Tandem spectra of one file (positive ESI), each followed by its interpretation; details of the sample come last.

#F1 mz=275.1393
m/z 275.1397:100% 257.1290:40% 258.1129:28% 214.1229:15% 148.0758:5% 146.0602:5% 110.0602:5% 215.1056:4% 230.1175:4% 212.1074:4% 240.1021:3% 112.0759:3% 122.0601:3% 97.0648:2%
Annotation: The ion is C15H19N2O3+. Estimated probability 0.99. Retention 3.9 min.
Peak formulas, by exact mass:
  275.1397: precursor
  258.1129: C15H16NO3+ (loss of NH3)
  257.1290: C15H17N2O2+ (loss of H2O)
  240.1021: C15H14NO2+ (loss of H2O + NH3)
  230.1175: C14H16NO2+ (loss of CH3NO)
  214.1229: C14H16NO+ (loss of CH3NO2)
  212.1074: C14H14NO+ (loss of CH5NO2)
  148.0758: C9H10NO+ (loss of C6H9NO2)
  146.0602: C9H8NO+ (loss of C6H11NO2)
  122.0601: C7H8NO+ (loss of C8H11NO2)
  112.0759: C6H10NO+ (loss of C9H9NO2)
  110.0602: C6H8NO+ (loss of C9H11NO2)
  97.0648: C6H9O+ (loss of C9H10N2O2)

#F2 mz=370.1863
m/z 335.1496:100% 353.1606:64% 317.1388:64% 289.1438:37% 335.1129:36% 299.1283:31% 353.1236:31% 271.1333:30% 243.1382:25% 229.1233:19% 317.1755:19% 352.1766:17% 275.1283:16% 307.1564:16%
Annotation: The ion is C18H28NO7+. Estimated probability 1.00. Retention 3.9 min.
Peak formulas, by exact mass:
  353.1606: C18H25O7+ (loss of NH3)
  352.1766: C18H26NO6+ (loss of H2O)
  335.1496: C18H23O6+ (loss of H2O + NH3)
  317.1388: C18H21O5+ (loss of 2 H2O + NH3)
  299.1283: C18H19O4+ (loss of H9NO3)
  289.1438: C17H21O4+ (loss of CH7NO3)
  275.1283: C16H19O4+ (loss of C2H9NO3)
  271.1333: C17H19O3+ (loss of CH9NO4)
  243.1382: C16H19O2+ (loss of C2H9NO5)
  229.1233: C15H17O2+ (loss of C3H11NO5)

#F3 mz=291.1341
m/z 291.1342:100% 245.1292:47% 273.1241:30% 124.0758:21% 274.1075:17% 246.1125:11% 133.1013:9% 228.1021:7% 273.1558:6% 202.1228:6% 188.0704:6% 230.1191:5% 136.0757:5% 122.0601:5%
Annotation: The ion is C15H19N2O4+. Estimated probability 1.00. Retention 3.9 min.
Peak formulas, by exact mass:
  291.1342: precursor
  274.1075: C15H16NO4+ (loss of NH3)
  273.1241: C15H17N2O3+ (loss of H2O)
  246.1125: C14H16NO3+ (loss of CH3NO)
  245.1292: C14H17N2O2+ (loss of CH2O2)
  228.1021: C14H14NO2+ (loss of CH5NO2)
  202.1228: C13H16NO+ (loss of C2H3NO3)
  188.0704: C11H10NO2+ (loss of C4H9NO2)
  136.0757: C8H10NO+ (loss of C7H9NO3)
  124.0758: C7H10NO+ (loss of C8H9NO3)
  122.0601: C7H8NO+ (loss of C8H11NO3)

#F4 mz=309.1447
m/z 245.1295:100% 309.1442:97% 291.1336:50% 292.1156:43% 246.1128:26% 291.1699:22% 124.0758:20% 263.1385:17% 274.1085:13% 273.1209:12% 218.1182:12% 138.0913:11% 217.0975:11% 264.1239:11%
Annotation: The ion is C15H21N2O5+. Estimated probability 0.99. Retention 3.9 min.
Peak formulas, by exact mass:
  309.1442: precursor
  291.1336: C15H19N2O4+ (loss of H2O)
  274.1085: C15H16NO4+ (loss of H2O + NH3)
  264.1239: C14H18NO4+ (loss of CH3NO)
  263.1385: C14H19N2O3+ (loss of CH2O2)
  246.1128: C14H16NO3+ (loss of CH5NO2)
  245.1295: C14H17N2O2+ (loss of CH2O2 + H2O)
  218.1182: C13H16NO2+ (loss of C2H5NO3)
  217.0975: C12H13N2O2+ (loss of C3H8O3)
  138.0913: C8H12NO+ (loss of C7H9NO4)
  124.0758: C7H10NO+ (loss of C8H11NO4)

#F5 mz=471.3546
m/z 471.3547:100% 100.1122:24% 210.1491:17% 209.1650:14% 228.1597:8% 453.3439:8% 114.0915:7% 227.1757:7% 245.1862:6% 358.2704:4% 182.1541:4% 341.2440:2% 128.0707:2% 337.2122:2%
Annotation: C24H47N4O5+; most likely C24H46N4O5 as [M+H]+. No structure assigned. Estimated probability 0.97. Retention 3.9 min.
Peak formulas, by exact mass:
  471.3547: precursor
  453.3439: C24H45N4O4+ (loss of H2O)
  358.2704: C18H36N3O4+ (loss of C6H11NO)
  341.2440: C18H33N2O4+ (loss of C6H14N2O)
  245.1862: C12H25N2O3+
  228.1597: C12H22NO3+
  227.1757: C12H23N2O2+
  210.1491: C12H20NO2+
  209.1650: C12H21N2O+
  182.1541: C11H20NO+
  128.0707: C6H10NO2+
  114.0915: C6H12NO+
  100.1122: C6H14N+

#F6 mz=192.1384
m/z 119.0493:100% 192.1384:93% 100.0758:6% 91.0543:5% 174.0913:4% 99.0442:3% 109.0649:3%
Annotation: The ion is C12H18NO+. Class: Benzene and substituted derivatives. Estimated probability 1.00. Retention 3.9 min.
Peak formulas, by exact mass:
  192.1384: precursor
  119.0493: C8H7O+ (loss of C4H11N)
  100.0758: C5H10NO+ (loss of C7H8)
  91.0543: C7H7+ (loss of C5H11NO)

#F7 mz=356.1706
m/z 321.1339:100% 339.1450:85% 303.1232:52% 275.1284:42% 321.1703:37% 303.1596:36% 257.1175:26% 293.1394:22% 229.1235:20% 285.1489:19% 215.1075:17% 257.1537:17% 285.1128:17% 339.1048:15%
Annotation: C17H26NO7+; most likely C17H22O7 as [M+NH4]+. No structure assigned. Estimated probability 0.96. Retention 4.0 min.
Peak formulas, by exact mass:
  339.1450: C17H23O7+ (loss of NH3)
  321.1339: C17H21O6+ (loss of H2O + NH3)
  303.1232: C17H19O5+ (loss of 2 H2O + NH3)
  293.1394: C16H21O5+ (loss of CH5NO2)
  285.1128: C17H17O4+ (loss of H9NO3)
  275.1284: C16H19O4+ (loss of CH7NO3)
  257.1175: C16H17O3+ (loss of CH9NO4)
  229.1235: C15H17O2+ (loss of C2H9NO5)
  215.1075: C14H15O2+ (loss of C3H11NO5)

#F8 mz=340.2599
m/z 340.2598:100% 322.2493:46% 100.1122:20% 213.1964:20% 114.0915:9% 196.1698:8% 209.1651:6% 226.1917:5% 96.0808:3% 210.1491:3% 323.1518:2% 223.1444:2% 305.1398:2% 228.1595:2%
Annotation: C18H34N3O3+; most likely C18H33N3O3 as [M+H]+. No structure assigned. Estimated probability 0.92. Retention 4.0 min.
Peak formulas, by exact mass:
  340.2598: precursor
  322.2493: C18H32N3O2+ (loss of H2O)
  228.1595: C12H22NO3+ (loss of C6H12N2)
  226.1917: C12H24N3O+ (loss of C6H10O2)
  223.1444: C12H19N2O2+ (loss of C6H15NO)
  213.1964: C12H25N2O+ (loss of C6H9NO2)
  210.1491: C12H20NO2+ (loss of C6H14N2O)
  209.1651: C12H21N2O+ (loss of C6H13NO2)
  196.1698: C12H22NO+ (loss of C6H12N2O2)
  114.0915: C6H12NO+
  100.1122: C6H14N+
  96.0808: C6H10N+
Chance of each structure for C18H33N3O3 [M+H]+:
  O=C1CCCCCNC(=O)CCCCC(=O)NCCCCCCN1 (in silico) (17%)
  O=C1CCCCCNC(=O)CCCCCNC(=O)CCCCCN1 (12%)
  none of these (71%)

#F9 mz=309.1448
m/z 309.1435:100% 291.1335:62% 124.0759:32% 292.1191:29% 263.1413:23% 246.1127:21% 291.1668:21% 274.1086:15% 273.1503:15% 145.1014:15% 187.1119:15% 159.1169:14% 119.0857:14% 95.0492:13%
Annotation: The ion is C15H21N2O5+. Estimated probability 0.92. Retention 4.0 min.
Peak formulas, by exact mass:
  309.1435: precursor
  292.1191: C15H18NO5+ (loss of NH3)
  291.1335: C15H19N2O4+ (loss of H2O)
  274.1086: C15H16NO4+ (loss of H2O + NH3)
  246.1127: C14H16NO3+ (loss of CH5NO2)
  187.1119: C13H15O+ (loss of C2H6N2O4)
  159.1169: C12H15+ (loss of C3H6N2O5)
  124.0759: C7H10NO+ (loss of C8H11NO4)
  119.0857: C9H11+ (loss of C6H10N2O5)
  95.0492: C6H7O+

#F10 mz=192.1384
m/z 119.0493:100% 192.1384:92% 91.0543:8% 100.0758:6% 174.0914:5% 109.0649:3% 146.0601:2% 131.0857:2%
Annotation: The ion is C12H18NO+. Class: Benzene and substituted derivatives. Estimated probability 1.00. Retention 4.0 min.
Peak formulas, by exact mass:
  192.1384: precursor
  119.0493: C8H7O+ (loss of C4H11N)
  100.0758: C5H10NO+ (loss of C7H8)
  91.0543: C7H7+ (loss of C5H11NO)

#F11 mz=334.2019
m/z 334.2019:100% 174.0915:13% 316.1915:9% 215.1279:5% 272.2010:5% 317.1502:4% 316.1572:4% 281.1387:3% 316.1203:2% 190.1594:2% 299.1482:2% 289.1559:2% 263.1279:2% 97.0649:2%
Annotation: C19H28NO4+; most likely C19H27NO4 as [M+H]+. No structure assigned. Estimated probability 0.78. Retention 4.0 min.
Peak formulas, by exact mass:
  334.2019: precursor
  316.1915: C19H26NO3+ (loss of H2O)
  272.2010: C18H26NO+ (loss of CH2O3)
  263.1279: C15H19O4+ (loss of C4H9N)
  215.1279: C11H19O4+ (loss of C8H9N)
  190.1594: C13H20N+ (loss of C6H8O4)
  174.0915: C11H12NO+ (loss of C8H16O3)
  97.0649: C6H9O+

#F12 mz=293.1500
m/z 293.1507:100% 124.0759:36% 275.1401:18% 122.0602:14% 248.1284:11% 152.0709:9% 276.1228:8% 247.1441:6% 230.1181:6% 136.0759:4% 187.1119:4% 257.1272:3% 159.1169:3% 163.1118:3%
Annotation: C15H21N2O4+; most likely C15H20N2O4 as [M+H]+. No structure assigned. Estimated probability 0.86. Retention 4.1 min.
Peak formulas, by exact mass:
  293.1507: precursor
  276.1228: C15H18NO4+ (loss of NH3)
  275.1401: C15H19N2O3+ (loss of H2O)
  248.1284: C14H18NO3+ (loss of CH3NO)
  247.1441: C14H19N2O2+ (loss of CH2O2)
  230.1181: C14H16NO2+ (loss of CH5NO2)
  187.1119: C13H15O+ (loss of C2H6N2O3)
  163.1118: C11H15O+ (loss of C4H6N2O3)
  159.1169: C12H15+ (loss of C3H6N2O4)
  152.0709: C8H10NO2+ (loss of C7H11NO2)
  136.0759: C8H10NO+ (loss of C7H11NO3)
  124.0759: C7H10NO+ (loss of C8H11NO3)
  122.0602: C7H8NO+ (loss of C8H13NO3)

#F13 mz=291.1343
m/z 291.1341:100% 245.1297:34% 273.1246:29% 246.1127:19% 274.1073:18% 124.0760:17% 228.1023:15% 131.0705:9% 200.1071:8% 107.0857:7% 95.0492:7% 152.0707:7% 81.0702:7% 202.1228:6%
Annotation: The ion is C15H19N2O4+. Estimated probability 1.00. Retention 4.1 min.
Peak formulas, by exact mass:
  291.1341: precursor
  274.1073: C15H16NO4+ (loss of NH3)
  273.1246: C15H17N2O3+ (loss of H2O)
  246.1127: C14H16NO3+ (loss of CH3NO)
  245.1297: C14H17N2O2+ (loss of CH2O2)
  228.1023: C14H14NO2+ (loss of CH5NO2)
  202.1228: C13H16NO+ (loss of C2H3NO3)
  200.1071: C13H14NO+ (loss of C2H5NO3)
  152.0707: C8H10NO2+ (loss of C7H9NO2)
  131.0705: C6H11O3+ (loss of C9H8N2O)
  124.0760: C7H10NO+ (loss of C8H9NO3)
  107.0857: C8H11+ (loss of C7H8N2O4)
  95.0492: C6H7O+ (loss of C9H12N2O3)
  81.0702: C6H9+

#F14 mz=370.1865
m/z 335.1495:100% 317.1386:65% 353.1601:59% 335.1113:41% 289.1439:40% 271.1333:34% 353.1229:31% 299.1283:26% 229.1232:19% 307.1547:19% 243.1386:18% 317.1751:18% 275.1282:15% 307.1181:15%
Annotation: C18H28NO7+; most likely C18H24O7 as [M+NH4]+. No structure assigned. Estimated probability 0.99. Retention 4.1 min.
Peak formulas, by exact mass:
  353.1601: C18H25O7+ (loss of NH3)
  335.1495: C18H23O6+ (loss of H2O + NH3)
  317.1386: C18H21O5+ (loss of 2 H2O + NH3)
  307.1547: C17H23O5+ (loss of CH5NO2)
  307.1181: C16H19O6+ (loss of C2H9NO)
  299.1283: C18H19O4+ (loss of H9NO3)
  289.1439: C17H21O4+ (loss of CH7NO3)
  275.1282: C16H19O4+ (loss of C2H9NO3)
  271.1333: C17H19O3+ (loss of CH9NO4)
  243.1386: C16H19O2+ (loss of C2H9NO5)
  229.1232: C15H17O2+ (loss of C3H11NO5)

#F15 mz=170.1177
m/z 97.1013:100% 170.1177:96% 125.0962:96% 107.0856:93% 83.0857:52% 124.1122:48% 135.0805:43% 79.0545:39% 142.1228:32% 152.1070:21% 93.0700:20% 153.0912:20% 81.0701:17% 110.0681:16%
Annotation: The ion is C9H16NO2+. Estimated probability 1.00. Retention 4.1 min.
Peak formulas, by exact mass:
  170.1177: precursor
  153.0912: C9H13O2+ (loss of NH3)
  152.1070: C9H14NO+ (loss of H2O)
  142.1228: C8H16NO+ (loss of CO)
  135.0805: C9H11O+ (loss of H2O + NH3)
  125.0962: C8H13O+ (loss of CH3NO)
  124.1122: C8H14N+ (loss of CH2O2)
  107.0856: C8H11+ (loss of CH5NO2)
  97.1013: C7H13+ (loss of C2H3NO2)
  93.0700: C7H9+ (loss of C2H7NO2)
  83.0857: C6H11+ (loss of C3H5NO2)
  81.0701: C6H9+ (loss of C3H7NO2)
  79.0545: C6H7+ (loss of C3H9NO2)

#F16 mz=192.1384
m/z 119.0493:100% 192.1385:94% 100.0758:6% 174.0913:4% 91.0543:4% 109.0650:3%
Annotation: The ion is C12H18NO+. Class: Benzene and substituted derivatives. Estimated probability 1.00. Retention 4.1 min.
Peak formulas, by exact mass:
  192.1385: precursor
  119.0493: C8H7O+ (loss of C4H11N)
  100.0758: C5H10NO+ (loss of C7H8)

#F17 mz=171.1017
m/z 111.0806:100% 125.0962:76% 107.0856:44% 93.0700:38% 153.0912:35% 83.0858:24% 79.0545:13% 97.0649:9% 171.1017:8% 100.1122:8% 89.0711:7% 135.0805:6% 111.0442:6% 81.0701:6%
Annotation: Level 3: related to the [M+H]+ ion of 3-phenyllactic acid, O=C(O)C(O)Cc1ccccc1, with +H4 (+4.0313 Da). Ion C9H15O3+, neutral C9H14O3. The formula is firmer than the structure. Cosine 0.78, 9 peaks. Retention 4.1 min.
Peak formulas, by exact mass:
  171.1017: precursor
  153.0912: C9H13O2+ (loss of H2O)
  135.0805: C9H11O+ (loss of 2 H2O)
  125.0962: C8H13O+ (loss of CH2O2)
  111.0806: C7H11O+ (loss of C2H4O2)
  107.0856: C8H11+ (loss of CH2O2 + H2O)
  93.0700: C7H9+ (loss of C2H6O3)
  83.0858: C6H11+ (loss of C3H4O3)
  81.0701: C6H9+ (loss of C3H6O3)
  79.0545: C6H7+ (loss of C3H8O3)

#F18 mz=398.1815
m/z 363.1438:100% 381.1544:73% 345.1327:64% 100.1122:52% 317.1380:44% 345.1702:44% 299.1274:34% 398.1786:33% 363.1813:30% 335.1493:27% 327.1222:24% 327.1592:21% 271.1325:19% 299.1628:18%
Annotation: The ion is C19H28NO8+. Estimated probability 1.00. Retention 4.1 min.
Peak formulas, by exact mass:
  398.1786: precursor
  381.1544: C19H25O8+ (loss of NH3)
  363.1438: C19H23O7+ (loss of H2O + NH3)
  345.1327: C19H21O6+ (loss of 2 H2O + NH3)
  335.1493: C18H23O6+ (loss of CH5NO2)
  327.1222: C19H19O5+ (loss of H9NO3)
  317.1380: C18H21O5+ (loss of CH7NO3)
  299.1274: C18H19O4+ (loss of CH9NO4)
  271.1325: C17H19O3+ (loss of C2H9NO5)

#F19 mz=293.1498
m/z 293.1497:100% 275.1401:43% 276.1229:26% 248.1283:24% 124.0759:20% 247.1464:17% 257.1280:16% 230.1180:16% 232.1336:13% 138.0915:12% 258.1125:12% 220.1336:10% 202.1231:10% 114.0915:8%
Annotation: C15H21N2O4+; most likely C15H20N2O4 as [M+H]+. No structure assigned. Estimated probability 0.73. Retention 4.2 min.
Peak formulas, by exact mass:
  293.1497: precursor
  276.1229: C15H18NO4+ (loss of NH3)
  275.1401: C15H19N2O3+ (loss of H2O)
  258.1125: C15H16NO3+ (loss of H2O + NH3)
  257.1280: C15H17N2O2+ (loss of 2 H2O)
  248.1283: C14H18NO3+ (loss of CH3NO)
  232.1336: C14H18NO2+ (loss of CH3NO2)
  230.1180: C14H16NO2+ (loss of CH5NO2)
  220.1336: C13H18NO2+ (loss of C2H3NO2)
  202.1231: C13H16NO+ (loss of C2H5NO3)
  138.0915: C8H12NO+ (loss of C7H9NO3)
  124.0759: C7H10NO+ (loss of C8H11NO3)
  114.0915: C6H12NO+ (loss of C9H9NO3)
Chance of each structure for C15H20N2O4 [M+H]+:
  Bripiodionen, CC(C)C1OC(=C2C(=O)C(CC(N)=O)N=C2O)C=CC1C (17%)
  Epiderstatin, CC1CC(C)C(O)=NC1=CC(=O)CC1CC(=O)N=C(O)C1 (9%)
  none of these (74%)

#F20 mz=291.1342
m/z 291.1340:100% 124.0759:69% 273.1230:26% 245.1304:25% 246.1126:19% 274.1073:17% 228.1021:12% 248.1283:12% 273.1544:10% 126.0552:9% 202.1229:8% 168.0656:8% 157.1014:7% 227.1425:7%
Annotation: The ion is C15H19N2O4+. Estimated probability 0.99. Retention 4.2 min.
Peak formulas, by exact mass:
  291.1340: precursor
  274.1073: C15H16NO4+ (loss of NH3)
  273.1230: C15H17N2O3+ (loss of H2O)
  248.1283: C14H18NO3+ (loss of HNCO)
  246.1126: C14H16NO3+ (loss of CH3NO)
  228.1021: C14H14NO2+ (loss of CH5NO2)
  202.1229: C13H16NO+ (loss of C2H3NO3)
  168.0656: C8H10NO3+ (loss of C7H9NO)
  157.1014: C12H13+ (loss of C3H6N2O4)
  126.0552: C6H8NO2+ (loss of C9H11NO2)
  124.0759: C7H10NO+ (loss of C8H9NO3)

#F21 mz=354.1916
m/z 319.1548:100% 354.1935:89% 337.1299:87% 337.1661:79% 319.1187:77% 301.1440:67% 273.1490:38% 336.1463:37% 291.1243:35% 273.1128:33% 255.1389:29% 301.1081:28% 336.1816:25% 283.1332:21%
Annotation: The ion is C18H28NO6+. Estimated probability 1.00. Retention 4.2 min.
Peak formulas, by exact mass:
  354.1935: precursor
  336.1816: C18H26NO5+ (loss of H2O)
  319.1548: C18H23O5+ (loss of H2O + NH3)
  301.1440: C18H21O4+ (loss of 2 H2O + NH3)
  283.1332: C18H19O3+ (loss of H9NO3)
  273.1490: C17H21O3+ (loss of CH7NO3)
  273.1128: C16H17O4+ (loss of C2H11NO2)
  255.1389: C17H19O2+ (loss of CH9NO4)

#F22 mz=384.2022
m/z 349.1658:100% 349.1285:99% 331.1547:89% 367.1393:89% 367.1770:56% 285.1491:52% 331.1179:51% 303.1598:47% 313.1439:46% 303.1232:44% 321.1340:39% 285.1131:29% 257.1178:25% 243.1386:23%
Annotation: C19H30NO7+; most likely C19H26O7 as [M+NH4]+. No structure assigned. Estimated probability 0.97. Retention 4.2 min.
Peak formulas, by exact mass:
  349.1658: C19H25O6+ (loss of H2O + NH3)
  331.1547: C19H23O5+ (loss of 2 H2O + NH3)
  321.1340: C17H21O6+ (loss of C2H9NO)
  313.1439: C19H21O4+ (loss of H9NO3)
  303.1598: C18H23O4+ (loss of CH7NO3)
  303.1232: C17H19O5+ (loss of C2H11NO2)
  285.1491: C18H21O3+ (loss of CH9NO4)
  285.1131: C17H17O4+ (loss of C2H13NO3)
  257.1178: C16H17O3+ (loss of C3H13NO4)
  243.1386: C16H19O2+ (loss of C3H11NO5)

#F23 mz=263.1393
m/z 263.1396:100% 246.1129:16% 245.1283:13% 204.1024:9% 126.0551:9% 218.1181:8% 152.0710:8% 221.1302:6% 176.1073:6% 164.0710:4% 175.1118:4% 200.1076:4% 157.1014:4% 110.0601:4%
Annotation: The ion is C14H19N2O3+. Possibly formed in the source. Estimated probability 1.00. Retention 4.2 min.
Peak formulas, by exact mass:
  263.1396: precursor
  246.1129: C14H16NO3+ (loss of NH3)
  245.1283: C14H17N2O2+ (loss of H2O)
  218.1181: C13H16NO2+ (loss of CH3NO)
  204.1024: C12H14NO2+ (loss of C2H5NO)
  200.1076: C13H14NO+ (loss of CH5NO2)
  176.1073: C11H14NO+ (loss of C3H5NO2)
  175.1118: C12H15O+ (loss of C2H4N2O2)
  164.0710: C9H10NO2+ (loss of C5H9NO)
  157.1014: C12H13+ (loss of C2H6N2O3)
  152.0710: C8H10NO2+ (loss of C6H9NO)
  126.0551: C6H8NO2+ (loss of C8H11NO)
  110.0601: C6H8NO+ (loss of C8H11NO2)

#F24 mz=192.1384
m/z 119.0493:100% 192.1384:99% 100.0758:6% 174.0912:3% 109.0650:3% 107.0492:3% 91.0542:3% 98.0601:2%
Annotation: The ion is C12H18NO+. Class: Benzene and substituted derivatives. Estimated probability 1.00. Retention 4.2 min.
Peak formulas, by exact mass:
  192.1384: precursor
  119.0493: C8H7O+ (loss of C4H11N)
  100.0758: C5H10NO+ (loss of C7H8)

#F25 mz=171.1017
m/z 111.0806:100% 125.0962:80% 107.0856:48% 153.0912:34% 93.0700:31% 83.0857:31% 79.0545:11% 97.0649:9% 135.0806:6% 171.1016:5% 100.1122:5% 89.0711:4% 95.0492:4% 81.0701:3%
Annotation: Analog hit: 3-phenyllactic acid | O=C(O)C(O)Cc1ccccc1 | [M+H]+ | delta +4.0313 | +H4. So [M+H]+ of C9H14O3. Most simply four more hydrogens, position undetermined. Treat the relationship as a lead only. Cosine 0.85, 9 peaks. Retention 4.3 min.
Peak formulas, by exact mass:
  171.1016: precursor
  153.0912: C9H13O2+ (loss of H2O)
  135.0806: C9H11O+ (loss of 2 H2O)
  125.0962: C8H13O+ (loss of CH2O2)
  111.0806: C7H11O+ (loss of C2H4O2)
  107.0856: C8H11+ (loss of CH2O2 + H2O)
  93.0700: C7H9+ (loss of C2H6O3)
  83.0857: C6H11+ (loss of C3H4O3)
  81.0701: C6H9+ (loss of C3H6O3)
  79.0545: C6H7+ (loss of C3H8O3)

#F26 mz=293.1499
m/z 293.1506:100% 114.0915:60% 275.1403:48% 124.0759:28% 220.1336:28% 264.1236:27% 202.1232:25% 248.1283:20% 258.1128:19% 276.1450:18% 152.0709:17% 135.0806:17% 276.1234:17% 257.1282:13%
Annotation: C15H21N2O4+; most likely C15H20N2O4 as [M+H]+. No structure assigned. Estimated probability 0.72. Retention 4.3 min.
Peak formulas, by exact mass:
  293.1506: precursor
  276.1234: C15H18NO4+ (loss of NH3)
  275.1403: C15H19N2O3+ (loss of H2O)
  264.1236: C14H18NO4+ (loss of CH3N)
  258.1128: C15H16NO3+ (loss of H2O + NH3)
  257.1282: C15H17N2O2+ (loss of 2 H2O)
  248.1283: C14H18NO3+ (loss of CH3NO)
  220.1336: C13H18NO2+ (loss of C2H3NO2)
  202.1232: C13H16NO+ (loss of C2H5NO3)
  152.0709: C8H10NO2+ (loss of C7H11NO2)
  135.0806: C9H11O+ (loss of C6H10N2O3)
  124.0759: C7H10NO+ (loss of C8H11NO3)
  114.0915: C6H12NO+ (loss of C9H9NO3)
Chance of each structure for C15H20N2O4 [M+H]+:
  Epiderstatin, CC1CC(C)C(O)=NC1=CC(=O)CC1CC(=O)N=C(O)C1 (42%)
  Bripiodionen, CC(C)C1OC(=C2C(=O)C(CC(N)=O)N=C2O)C=CC1C (24%)
  CC1CC(C)C(O)=C(C(=N)CC2CC(=O)NC(=O)C2)C1=O (3%)
  none of these (31%)

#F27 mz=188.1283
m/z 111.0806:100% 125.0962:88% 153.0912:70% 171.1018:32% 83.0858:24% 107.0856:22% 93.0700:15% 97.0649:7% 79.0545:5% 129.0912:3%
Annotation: The ion is C9H18NO3+. Class: Lactones. Estimated probability 1.00. Retention 4.3 min.
Peak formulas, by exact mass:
  171.1018: C9H15O3+ (loss of NH3)
  153.0912: C9H13O2+ (loss of H2O + NH3)
  125.0962: C8H13O+ (loss of CH5NO2)
  111.0806: C7H11O+ (loss of C2H7NO2)
  107.0856: C8H11+ (loss of CH7NO3)
  97.0649: C6H9O+ (loss of C3H9NO2)
  93.0700: C7H9+ (loss of C2H9NO3)
  83.0858: C6H11+ (loss of C3H7NO3)
  79.0545: C6H7+ (loss of C3H11NO3)

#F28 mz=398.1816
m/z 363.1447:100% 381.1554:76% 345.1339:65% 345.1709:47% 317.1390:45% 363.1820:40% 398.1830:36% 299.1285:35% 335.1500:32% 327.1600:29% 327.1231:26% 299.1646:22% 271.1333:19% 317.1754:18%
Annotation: The ion is C19H28NO8+. Estimated probability 1.00. Retention 4.3 min.
Peak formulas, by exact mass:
  398.1830: precursor
  381.1554: C19H25O8+ (loss of NH3)
  363.1447: C19H23O7+ (loss of H2O + NH3)
  345.1339: C19H21O6+ (loss of 2 H2O + NH3)
  335.1500: C18H23O6+ (loss of CH5NO2)
  327.1231: C19H19O5+ (loss of H9NO3)
  317.1390: C18H21O5+ (loss of CH7NO3)
  299.1285: C18H19O4+ (loss of CH9NO4)
  271.1333: C17H19O3+ (loss of C2H9NO5)

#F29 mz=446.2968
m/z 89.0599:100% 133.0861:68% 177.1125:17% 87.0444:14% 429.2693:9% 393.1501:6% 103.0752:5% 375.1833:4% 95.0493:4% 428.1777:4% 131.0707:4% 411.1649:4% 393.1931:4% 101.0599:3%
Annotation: C19H44NO10+; most likely C19H40O10 as [M+NH4]+. No structure assigned. Class: Organooxygen compounds. Estimated probability 0.95. Retention 4.3 min.
Peak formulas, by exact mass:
  429.2693: C19H41O10+ (loss of NH3)
  177.1125: C8H17O4+
  131.0707: C6H11O3+
  103.0752: C5H11O2+
  95.0493: C6H7O+
  89.0599: C4H9O2+
  87.0444: C4H7O2+
Chance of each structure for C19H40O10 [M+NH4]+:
  nonaethylene glycol monomethyl ether, COCCOCCOCCOCCOCCOCCOCCOCCOCCO (12%)
  CC(O)COCCOCCOCCOCCOCCOCCOCCOCCO (3%)
  none of these (85%)

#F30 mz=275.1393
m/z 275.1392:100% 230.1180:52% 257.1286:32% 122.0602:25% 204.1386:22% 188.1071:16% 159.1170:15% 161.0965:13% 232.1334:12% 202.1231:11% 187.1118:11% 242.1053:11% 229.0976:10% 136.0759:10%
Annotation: The ion is C15H19N2O3+. Estimated probability 1.00. Retention 4.3 min.
Peak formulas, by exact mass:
  275.1392: precursor
  257.1286: C15H17N2O2+ (loss of H2O)
  242.1053: C14H14N2O2+•
  232.1334: C14H18NO2+ (loss of HNCO)
  230.1180: C14H16NO2+ (loss of CH3NO)
  229.0976: C13H13N2O2+ (loss of C2H6O)
  204.1386: C13H18NO+ (loss of C2HNO2)
  202.1231: C13H16NO+ (loss of C2H3NO2)
  188.1071: C12H14NO+ (loss of C3H5NO2)
  187.1118: C13H15O+ (loss of C2H4N2O2)
  161.0965: C11H13O+ (loss of C4H6N2O2)
  159.1170: C12H15+ (loss of C3H4N2O3)
  136.0759: C8H10NO+ (loss of C7H9NO2)
  122.0602: C7H8NO+ (loss of C8H11NO2)

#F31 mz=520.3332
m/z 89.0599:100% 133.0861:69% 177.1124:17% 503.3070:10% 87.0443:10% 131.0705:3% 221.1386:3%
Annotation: Neutral formula C22H46O12 ([M+NH4]+); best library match undecaethylene glycol, SMILES C(COCCOCCOCCOCCOCCO)OCCOCCOCCOCCOCCO. Retention 4.3 min.
Peak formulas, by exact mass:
  503.3070: C22H47O12+ (loss of NH3)
  221.1386: C10H21O5+
  177.1124: C8H17O4+
  131.0705: C6H11O3+
  89.0599: C4H9O2+
  87.0443: C4H7O2+

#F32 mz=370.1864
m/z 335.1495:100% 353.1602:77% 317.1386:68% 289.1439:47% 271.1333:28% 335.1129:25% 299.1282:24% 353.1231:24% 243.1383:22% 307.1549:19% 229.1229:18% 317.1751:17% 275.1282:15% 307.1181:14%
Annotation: C18H28NO7+; most likely C18H24O7 as [M+NH4]+. No structure assigned. Estimated probability 0.98. Retention 4.3 min.
Peak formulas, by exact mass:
  353.1602: C18H25O7+ (loss of NH3)
  335.1495: C18H23O6+ (loss of H2O + NH3)
  317.1386: C18H21O5+ (loss of 2 H2O + NH3)
  307.1549: C17H23O5+ (loss of CH5NO2)
  307.1181: C16H19O6+ (loss of C2H9NO)
  299.1282: C18H19O4+ (loss of H9NO3)
  289.1439: C17H21O4+ (loss of CH7NO3)
  275.1282: C16H19O4+ (loss of C2H9NO3)
  271.1333: C17H19O3+ (loss of CH9NO4)
  243.1383: C16H19O2+ (loss of C2H9NO5)
  229.1229: C15H17O2+ (loss of C3H11NO5)

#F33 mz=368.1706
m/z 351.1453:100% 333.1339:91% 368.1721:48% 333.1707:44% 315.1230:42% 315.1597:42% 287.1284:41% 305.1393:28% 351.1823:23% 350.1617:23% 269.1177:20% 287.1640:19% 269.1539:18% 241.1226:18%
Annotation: C18H26NO7+; most likely C18H22O7 as [M+NH4]+. No structure assigned. Estimated probability 0.98. Retention 4.3 min.
Peak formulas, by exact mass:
  368.1721: precursor
  351.1453: C18H23O7+ (loss of NH3)
  333.1339: C18H21O6+ (loss of H2O + NH3)
  315.1230: C18H19O5+ (loss of 2 H2O + NH3)
  305.1393: C17H21O5+ (loss of CH5NO2)
  287.1284: C17H19O4+ (loss of CH7NO3)
  269.1177: C17H17O3+ (loss of CH9NO4)
  241.1226: C16H17O2+ (loss of C2H9NO5)

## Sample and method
Source given for the study: environmental samples
Instrument: Q Exactive
Study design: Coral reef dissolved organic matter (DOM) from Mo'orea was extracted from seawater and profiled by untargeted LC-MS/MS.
Setting: coral reef, Mo'orea
Material: seawater DOM (PPL extract)
Method: Q Exactive LC-MS/MS, PPL extract
Study: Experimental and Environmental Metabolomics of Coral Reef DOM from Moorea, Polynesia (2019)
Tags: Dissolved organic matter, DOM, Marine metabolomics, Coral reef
